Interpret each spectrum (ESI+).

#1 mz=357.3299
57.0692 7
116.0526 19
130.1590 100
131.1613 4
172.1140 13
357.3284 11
C21H45N2S+; most likely C21H44N2S as [M+H]+. No structure assigned. Likely class: Thioureas. Elutes at 1047 s.
Peaks: m/z 57.0692 C4H9+; m/z 116.0526 C5H10NS+; m/z 130.1590 C8H20N+; m/z 172.1140 C9H18NS+; m/z 357.3284 C21H45N2S+ (precursor)
Candidates for C21H44N2S [M+H]+, with the chance of each: 0.22 CCCCCCCCCCCCNC(=S)N(CCCC)CCCC (in silico); 0.78 not listed

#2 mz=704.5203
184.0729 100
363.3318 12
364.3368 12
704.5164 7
PC 30:1, C38H74NO8P, [M+H]+; phosphatidylcholine by its class-specific fragments. Sum composition; the individual chains are not resolved. Elutes at 1037 s.
Peaks: m/z 184.0729 C5H15NO4P+; m/z 704.5164 C38H75NO8P+ (precursor)

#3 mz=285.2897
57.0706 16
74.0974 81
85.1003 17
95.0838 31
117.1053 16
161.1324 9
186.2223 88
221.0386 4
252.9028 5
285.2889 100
C17H37N2O+; most likely C17H36N2O as [M+H]+. No structure assigned. Likely class: Organic carbonic acids and derivatives. Elutes at 1049 s.
Peaks: m/z 57.0706 C4H9+; m/z 74.0974 C4H12N+; m/z 85.1003 C6H13+; m/z 186.2223 C12H28N+; m/z 285.2889 C17H37N2O+ (precursor)
Candidates for C17H36N2O [M+H]+, with the chance of each: 0.19 1-butyl-3-dodecylurea, CCCCCCCCCCCCNC(=O)NCCCC; 0.81 not listed

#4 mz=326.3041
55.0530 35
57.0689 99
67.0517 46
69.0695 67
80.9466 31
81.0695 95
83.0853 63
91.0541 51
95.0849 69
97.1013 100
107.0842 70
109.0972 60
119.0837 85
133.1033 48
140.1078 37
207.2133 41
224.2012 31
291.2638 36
C20H40NO2+; most likely C20H39NO2 as [M+H]+. No structure assigned. Elutes at 1046 s.
Peaks: m/z 55.0530 C4H7+; m/z 57.0689 C4H9+; m/z 69.0695 C5H9+; m/z 81.0695 C6H9+; m/z 83.0853 C6H11+; m/z 91.0541 C7H7+; m/z 95.0849 C7H11+; m/z 97.1013 C7H13+; m/z 107.0842 C8H11+; m/z 224.2012 C14H26NO+

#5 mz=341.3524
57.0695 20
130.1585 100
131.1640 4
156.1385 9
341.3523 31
C21H45N2O+; most likely C21H44N2O as [M+H]+. No structure assigned. Likely class: Organic carbonic acids and derivatives. Elutes at 1034 s.
Peaks: m/z 57.0695 C4H9+; m/z 130.1585 C8H20N+; m/z 156.1385 C9H18NO+; m/z 341.3523 C21H45N2O+ (precursor)
Candidates for C21H44N2O [M+H]+, with the chance of each: 0.48 1,1-dibutyl-3-dodecylurea, CCCCCCCCCCCCNC(=O)N(CCCC)CCCC; 0.52 not listed

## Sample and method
Organism: Mus musculus
Instrument: 6545 Q-TOF LC/MS
Health: healthy
Extract: chloroform-methanol-water (1:3:1)
Material: bronchoalveolar lavage fluid
Latitude and longitude as deposited: 40.00 N, 83.02 W
Treatment: no ARDS, untreated
Dataset: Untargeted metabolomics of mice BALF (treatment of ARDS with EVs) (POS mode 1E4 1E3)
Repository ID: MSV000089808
